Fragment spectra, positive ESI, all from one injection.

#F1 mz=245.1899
105.0699[0.161] [C8H9+]
117.0699[0.127] [C9H9+]
131.0853[0.181] [C10H11+]
145.1006[0.058] [C11H13+]
147.0802[0.140] [C10H11O+ (C7H14 lost)]
157.1014[0.054] [C12H13+ (C5H12O lost)]
161.1327[0.205] [C12H17+ (C5H8O lost)]
201.1642[0.183] [C15H21+ (C2H4O lost)]
227.1800[0.115] [C17H23+ (H2O lost)]
245.1900[1.000] [C17H25O+ precursor]
Call: Composition C17H25O+; not identified further. tR 5.8 min.

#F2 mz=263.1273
57.0704[0.135] [C4H9+]
81.0699[0.040]
93.0700[0.064] [C7H9+]
95.0492[0.065] [C6H7O+]
113.0597[0.133] [C6H9O2+]
121.1013[0.031]
133.0648[1.000] [C9H9O+]
147.0806[0.087] [C10H11O+]
189.0910[0.037]
263.1274[0.077] [C15H19O4+ precursor]
Call: Composition C15H19O4+; not identified further. tR 5.9 min.

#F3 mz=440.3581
57.0341[0.029]
57.0704[0.120] [C4H9+]
59.0496[1.000] [C3H7O+]
101.0961[0.033]
115.1117[0.147] [C7H15O+]
117.0910[0.079] [C6H13O2+]
173.1536[0.163] [C10H21O2+]
231.1954[0.010]
Call: Likely formula C22H46O7 ([M+NH4]+, ion C22H50NO7+). Class: Organooxygen compounds. tR 6.0 min.
Candidates for C22H46O7 [M+NH4]+, with the chance of each: CCCCOCC(C)OCC(C)OCC(C)OCC(C)OCC(C)OCC(C)O, p=0.44; CCCCOC(C)COC(C)COC(C)COC(C)COC(C)COC(C)CO, p=0.14; CC(C)COC(C)COC(C)COC(C)COC(C)COC(C)COC(C)CO, p=0.05; none of these, p=0.37

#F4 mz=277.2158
79.0544[0.402] [C6H7+]
81.0700[0.305] [C6H9+]
93.0699[0.825] [C7H9+]
95.0855[0.289] [C7H11+]
107.0855[0.632] [C8H11+]
109.1016[0.210] [C8H13+]
121.1013[0.651] [C9H13+]
135.1168[0.655] [C10H15+]
149.1327[0.332] [C11H17+]
277.2160[1.000] [C18H29O2+ precursor]
Call: FA 18:3;O, C18H30O3, [M+H-H2O]+ (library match). The places of the oxygens and of any double bond are not determined. tR 6.0 min.

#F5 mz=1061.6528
86.0965[0.160] [C5H12N+]
104.1070[1.000] [C5H14NO+]
105.1103[0.027]
146.9818[0.116] [C2H5NaO4P+]
337.2721[0.025]
483.2484[0.258]
484.2500[0.023]
542.3218[0.171]
543.3267[0.017]
Call: Composition C52H100N2NaO14P2+; not identified further. Class: Glycerophospholipids. tR 6.0 min.

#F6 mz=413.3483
60.0562[0.050]
70.0655[0.210] [C4H8N+]
112.0871[0.123] [C5H10N3+]
115.0867[0.095] [C5H11N2O+]
116.0707[0.154] [C5H10NO2+]
158.0925[0.329] [C6H12N3O2+]
175.1191[0.196] [C6H15N4O2+]
354.3003[0.101] [C21H40NO3+ (CH5N3 lost)]
396.3216[0.105] [C22H42N3O3+ (NH3 lost)]
413.3488[1.000] [C22H45N4O3+ precursor]
Call: C16:0 N-Acyl Arginine, C22H44N4O3, [M+H]+, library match (level 2). SMILES CCCCCCCCCCCCCCCC(=O)NC(CCCN=C(N)N)C(=O)O Chain isomers are possible. tR 6.1 min.

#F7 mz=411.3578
57.0702[0.025]
83.0859[0.029]
84.0809[1.000] [C5H10N+]
85.0843[0.026]
129.1023[0.713] [C6H13N2O+]
130.0863[0.525] [C6H12NO2+]
147.1128[0.301] [C6H15N2O2+]
363.8772[0.028]
391.6523[0.028]
411.3586[0.604] [C24H47N2O3+ precursor]
Call: Likely formula C24H46N2O3 ([M+H]+, ion C24H47N2O3+). Class: Carboxylic acids and derivatives. tR 6.1 min.

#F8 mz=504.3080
62.0604[0.513] [C2H8NO+]
67.0546[0.175] [C5H7+]
69.0702[0.137] [C5H9+]
81.0701[0.286] [C6H9+]
88.0394[0.900] [C3H6NO2+]
93.0699[0.211] [C7H9+]
95.0857[0.219] [C7H11+]
155.0104[0.203] [C3H8O5P+]
363.2892[1.000] [C23H39O3+]
364.2928[0.139]
Call: Composition C25H47NO7P+; not identified further. Class: Glycerophospholipids. tR 6.2 min.

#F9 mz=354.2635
57.0704[0.242] [C4H9+]
71.0858[0.279] [C5H11+]
165.0915[0.185] [C10H13O2+]
182.1175[0.963] [C10H16NO2+]
183.1020[0.188] [C10H15O3+]
200.1283[1.000] [C10H18NO3+]
224.1286[0.338] [C12H18NO3+]
242.1388[0.351] [C12H20NO4+]
312.2527[0.685] [C18H34NO3+ (C2H2O lost)]
354.2644[0.255] [C20H36NO4+ precursor]
Call: Composition C20H36NO4+; not identified further. tR 6.3 min.

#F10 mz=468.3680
54.0428[0.028]
60.0812[0.151] [C3H10N+]
67.0545[0.030]
81.0702[0.028]
85.0285[1.000] [C4H5O2+]
95.0854[0.028]
123.1163[0.028]
202.1214[0.026]
310.3063[0.025]
468.3676[0.458] [C27H50NO5+ precursor]
Call: CAR 20:2;O, C27H49NO5, [M+H]+; acylcarnitine by its class-specific fragments. tR 6.3 min.

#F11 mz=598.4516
57.0340[1.000] [C3H5O+]
59.0497[0.343] [C3H7O+]
69.0703[0.027]
81.0701[0.040]
99.0805[0.179] [C6H11O+]
101.0961[0.035]
115.0753[0.151] [C6H11O2+]
117.0912[0.092] [C6H13O2+]
157.1223[0.447] [C9H17O2+]
495.5168[0.031]
Call: Likely formula C30H60O10 ([M+NH4]+, ion C30H64NO10+). Class: Organooxygen compounds. tR 6.4 min.
Candidates for C30H60O10 [M+NH4]+, with the chance of each: C=CCOCC(C)OCC(C)OCC(C)OCC(C)OCC(C)OCC(C)OCC(C)OCC(C)OCC(C)O (in silico), p=0.18; C=CCOC(C)COC(C)COC(C)COC(C)COC(C)COC(C)COC(C)COC(C)COC(C)CO (in silico), p=0.05; none of these, p=0.77

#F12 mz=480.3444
59.0497[0.277] [C3H7O+]
86.0966[0.336] [C5H12N+]
88.0394[1.000] [C3H6NO2+]
104.1070[0.650] [C5H14NO+]
124.9997[0.216] [C2H6O4P+]
155.0109[0.283] [C3H8O5P+]
181.0264[0.129] [C5H10O5P+]
184.0740[0.256] [C5H15NO4P+]
339.2891[0.205] [C21H39O3+]
480.3449[0.477] [C24H51NO6P+ precursor]
Call: Likely formula C24H50NO6P ([M+H]+, ion C24H51NO6P+). Class: Glycerophospholipids. tR 6.4 min.

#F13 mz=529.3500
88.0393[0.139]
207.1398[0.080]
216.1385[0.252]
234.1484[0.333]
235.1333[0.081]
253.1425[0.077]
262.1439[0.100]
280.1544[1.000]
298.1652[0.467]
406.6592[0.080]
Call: Unknown. tR 6.6 min.

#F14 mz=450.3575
60.0812[0.184] [C3H10N+]
67.0545[0.154] [C5H7+]
69.0704[0.046] [C5H9+]
81.0701[0.234] [C6H9+]
85.0285[1.000] [C4H5O2+]
95.0855[0.257] [C7H11+]
109.1013[0.099] [C8H13+]
123.1173[0.042] [C9H15+]
144.1021[0.052] [C7H14NO2+]
450.3576[0.513] [C27H48NO4+ precursor]
Call: Composition C27H48NO4+; not identified further. Class: Fatty Acyls. tR 6.6 min.

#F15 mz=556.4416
57.0704[0.128] [C4H9+]
59.0496[1.000] [C3H7O+]
88.0395[0.104]
89.0599[0.036]
101.0965[0.023]
115.1118[0.148] [C7H15O+]
117.0909[0.127] [C6H13O2+]
133.0856[0.026]
173.1537[0.211] [C10H21O2+]
231.1954[0.026]
Call: Likely formula C28H58O9 ([M+NH4]+, ion C28H62NO9+). Class: Organooxygen compounds. tR 6.7 min.
Candidates for C28H58O9 [M+NH4]+, with the chance of each: CCCCOCC(C)OCC(C)OCC(C)OCC(C)OCC(C)OCC(C)OCC(C)OCC(C)O, p=0.49; CCCCOC(C)COC(C)COC(C)COC(C)COC(C)COC(C)COC(C)COC(C)CO, p=0.08; none of these, p=0.43

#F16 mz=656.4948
57.0340[1.000] [C3H5O+]
59.0497[0.371] [C3H7O+]
81.0702[0.033]
99.0806[0.116] [C6H11O+]
115.0756[0.146] [C6H11O2+]
117.0912[0.064] [C6H13O2+]
133.1697[0.032]
157.1220[0.340] [C9H17O2+]
203.1756[0.032]
646.9529[0.035]
Call: Likely formula C33H66O11 ([M+NH4]+, ion C33H70NO11+). Class: Organooxygen compounds. tR 6.7 min.
Candidates for C33H66O11 [M+NH4]+, with the chance of each: C=CCOCC(C)OCC(C)OCC(C)OCC(C)OCC(C)OCC(C)OCC(C)OCC(C)OCC(C)OCC(C)O (in silico), p=0.10; C=CCOC(C)COC(C)COC(C)COC(C)COC(C)COC(C)COC(C)COC(C)COC(C)COC(C)CO (in silico), p=0.08; CCC(C)(C)C(=O)OCC(C)OCC(C)OCC(C)OCC(C)OCC(C)OCC(C)OCC(C)OCC(C)OCC(C)O, p=0.03; C=CCOCCCOCCCOCCCOCCCOCCCOCCCOCCCOCCCOCCCOCC(C)O, p=0.03; none of these, p=0.76

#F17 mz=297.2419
71.0858[1.000] [C5H11+]
81.0701[0.323] [C6H9+]
83.0857[0.142] [C6H11+]
95.0856[0.244] [C7H11+]
99.0805[0.786] [C6H11O+]
147.1169[0.592] [C11H15+]
165.1273[0.200] [C11H17O+]
243.2111[0.158] [C18H27+ (3 H2O lost)]
261.2213[0.193] [C18H29O+ (2 H2O lost)]
279.2318[0.555] [C18H31O2+ (H2O lost)]
Call: Composition C18H33O3+; not identified further. tR 6.7 min.

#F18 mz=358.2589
55.0184[0.195] [C3H3O+]
84.0446[0.217] [C4H6NO+]
100.0393[0.291] [C4H6NO2+]
102.0550[0.695] [C4H8NO2+]
154.0498[0.174] [C7H8NO3+]
158.1177[0.486] [C8H16NO2+]
172.0605[1.000] [C7H10NO4+]
218.1386[0.200] [C10H20NO4+]
228.1231[0.422] [C11H18NO4+]
284.1852[0.112] [C15H26NO4+ (C4H10O lost)]
Call: Likely formula C19H35NO5 ([M+H]+, ion C19H36NO5+). Class: Carboxylic acids and derivatives. tR 6.8 min.

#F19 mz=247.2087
57.0704[0.652] [C4H9+]
71.0859[0.540] [C5H11+]
79.0215[0.557] [C2H7OS+]
85.1014[0.205] [C6H13+]
95.0857[0.071] [C7H11+]
121.1012[0.083]
124.0866[0.346]
135.1172[0.082]
149.1330[0.070]
247.2091[1.000] [C14H31OS+ precursor]
Call: Likely formula C14H30OS ([M+H]+, ion C14H31OS+). tR 6.8 min.
Candidates for C14H30OS [M+H]+, with the chance of each: 1-ethylsulfinyldodecane, CCCCCCCCCCCCS(=O)CC, p=0.47; none of these, p=0.53

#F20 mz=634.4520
57.0704[0.097] [C4H9+]
71.0858[0.407] [C5H11+]
85.1012[0.291] [C6H13+]
87.0441[0.235] [C4H7O2+]
89.0598[1.000] [C4H9O2+]
121.0648[0.238] [C8H9O+]
133.0859[0.686] [C6H13O3+]
165.0912[0.077] [C10H13O2+]
247.2054[0.208] [C17H27O+]
291.2320[0.220] [C19H31O2+]
Call: Level 3: C33H60O10 | [M+NH4]+ | Nonoxynol-9 or isomer | CCCCCCCCCc1ccc(OCCOCCOCCOCCOCCOCCOCCOCCOCCO)cc1. tR 6.8 min.

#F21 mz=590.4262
57.0704[0.182] [C4H9+]
71.0858[0.385] [C5H11+]
85.1012[0.261] [C6H13+]
89.0597[1.000]
121.0650[0.173] [C8H9O+]
133.0858[0.588]
165.0913[0.114] [C10H13O2+]
177.1123[0.182]
247.2068[0.212] [C17H27O+]
291.2300[0.227]
Call: Likely formula C31H56O9 ([M+NH4]+, ion C31H60NO9+). Class: Phenol ethers. tR 6.8 min.
Candidates for C31H56O9 [M+NH4]+, with the chance of each: CCCCCCCCCc1ccc(OCCOCCOCCOCCOCCOCCOCCOCCO)cc1, p=0.42; CCCCCCC(C)(C)c1ccc(OCCOCCOCCOCCOCCOCCOCCOCCO)cc1, p=0.07; CCC(C)CCC(CC)c1ccc(OCCOCCOCCOCCOCCOCCOCCOCCO)cc1, p=0.03; none of these, p=0.48

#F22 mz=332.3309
58.0656[0.173] [C3H8N+]
59.0262[0.009]
91.0543[0.494] [C7H7+]
123.9353[0.012]
152.9666[0.011]
240.1003[0.016]
240.2682[0.271] [C16H34N+ (C7H8 lost)]
241.2717[0.019]
332.3310[1.000] [C23H42N+ precursor]
Call: Composition C23H42N+; not identified further. Class: Benzene and substituted derivatives. tR 6.8 min.

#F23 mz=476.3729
60.0812[0.230] [C3H10N+]
67.0547[0.143] [C5H7+]
81.0701[0.194] [C6H9+]
85.0285[1.000] [C4H5O2+]
93.0699[0.147] [C7H9+]
95.0855[0.248] [C7H11+]
107.0856[0.080] [C8H11+]
121.1016[0.149] [C9H13+]
144.1019[0.089] [C7H14NO2+]
476.3729[0.727] [C29H50NO4+ precursor]
Call: Composition C29H50NO4+; not identified further. Class: Fatty Acyls. tR 6.9 min.

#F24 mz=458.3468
57.0704[0.091] [C4H9+]
71.0859[0.245] [C5H11+]
85.1012[0.094] [C6H13+]
89.0597[1.000]
121.0648[0.466] [C8H9O+]
133.0860[0.645]
165.0912[0.318] [C10H13O2+]
209.1170[0.088] [C12H17O3+]
315.1805[0.433] [C16H27O6+]
441.3219[0.073] [C25H45O6+ (NH3 lost)]
Call: Composition C25H48NO6+; not identified further. tR 6.9 min.

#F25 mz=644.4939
73.0651[0.015]
87.0441[0.070] [C4H7O2+]
89.0597[1.000] [C4H9O2+]
90.0630[0.022]
131.0700[0.026]
133.0859[0.662] [C6H13O3+]
134.0892[0.023]
177.1121[0.181] [C8H17O4+]
221.1384[0.024]
459.2792[0.068] [C20H43O11+]
Call: Likely formula C32H66O11 ([M+NH4]+, ion C32H70NO11+). tR 6.9 min.
Candidates for C32H66O11 [M+NH4]+, with the chance of each: CCCCCCCCCCCCOCCOCCOCCOCCOCCOCCOCCOCCOCCOCCO, p=0.37; CC(C)CC(C)CC(CC(C)C)OCCOCCOCCOCCOCCOCCOCCOCCOCCOCCO, p=0.06; CCCCCCCCCCC(C)OCCOCCOCCOCCOCCOCCOCCOCCOCCOCCO (in silico), p=0.04; none of these, p=0.53

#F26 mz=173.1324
90.9034[0.064]
118.9672[0.050]
131.0856[1.000] [C10H11+ (C3H6 lost)]
131.9301[0.093]
132.0894[0.056]
148.9773[0.058]
149.9403[0.144]
149.9792[0.052]
150.0149[0.043]
173.1326[0.864] [C13H17+ precursor]
Call: Composition C13H17+; not identified further. May be an in-source fragment. tR 6.9 min.

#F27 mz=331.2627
67.0545[0.098] [C5H7+]
81.0703[0.084] [C6H9+]
91.0544[0.359] [C7H7+]
95.0856[0.090] [C7H11+]
105.0698[0.336] [C8H9+]
119.0854[0.267] [C9H11+]
131.0855[0.098] [C10H11+]
133.1009[0.084] [C10H13+]
145.1014[0.088] [C11H13+]
331.2634[1.000] [C22H35O2+ precursor]
Call: Composition C22H35O2+; not identified further. tR 7.0 min.

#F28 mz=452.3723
60.0812[0.141] [C3H10N+]
69.0702[0.083] [C5H9+]
83.0857[0.049] [C6H11+]
85.0285[1.000] [C4H5O2+]
89.0597[0.103]
97.1011[0.046] [C7H13+]
133.0859[0.058]
144.1021[0.037]
239.1494[0.037]
452.3733[0.468] [C27H50NO4+ precursor]
Call: Composition C27H50NO4+; not identified further. Class: Fatty Acyls. tR 7.0 min.

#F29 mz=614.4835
57.0342[0.022]
57.0704[0.117] [C4H9+]
59.0496[1.000] [C3H7O+]
60.0529[0.018]
84.0810[0.018]
89.0600[0.080] [C4H9O2+]
115.1120[0.150] [C7H15O+]
117.0917[0.086] [C6H13O2+]
133.0859[0.025]
173.1543[0.186] [C10H21O2+]
Call: Likely formula C31H64O10 ([M+NH4]+, ion C31H68NO10+). Class: Organooxygen compounds. tR 7.0 min.
Candidates for C31H64O10 [M+NH4]+, with the chance of each: CCCCOCC(C)OCC(C)OCC(C)OCC(C)OCC(C)OCC(C)OCC(C)OCC(C)OCC(C)O, p=0.46; CCCCOC(C)COC(C)COC(C)COC(C)COC(C)COC(C)COC(C)COC(C)COC(C)CO, p=0.09; none of these, p=0.45

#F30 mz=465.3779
57.0701[0.022]
59.0497[0.024]
71.0858[0.029]
89.0598[1.000]
133.0860[0.522]
177.1120[0.134]
239.1486[0.083] [C10H23O6+]
253.0335[0.017]
283.1753[0.100] [C12H27O7+]
351.9593[0.017]
Call: Likely formula C25H52O7 ([M+H]+, ion C25H53O7+). Class: Organooxygen compounds. tR 7.4 min.
Candidates for C25H52O7 [M+H]+, with the chance of each: CCCCCCCCCCCCCOCCOCCOCCOCCOCCOCCO, p=0.18; CCCCCCCCCCCC(C)OCCOCCOCCOCCOCCOCCO (in silico), p=0.09; none of these, p=0.73

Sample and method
Source: Mus musculus
MS platform: Q Exactive
Preparation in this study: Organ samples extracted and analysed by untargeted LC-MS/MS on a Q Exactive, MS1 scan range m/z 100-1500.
Material: spleen
Sex: female
Data set: ABX 3D Mouse Plates 22-28
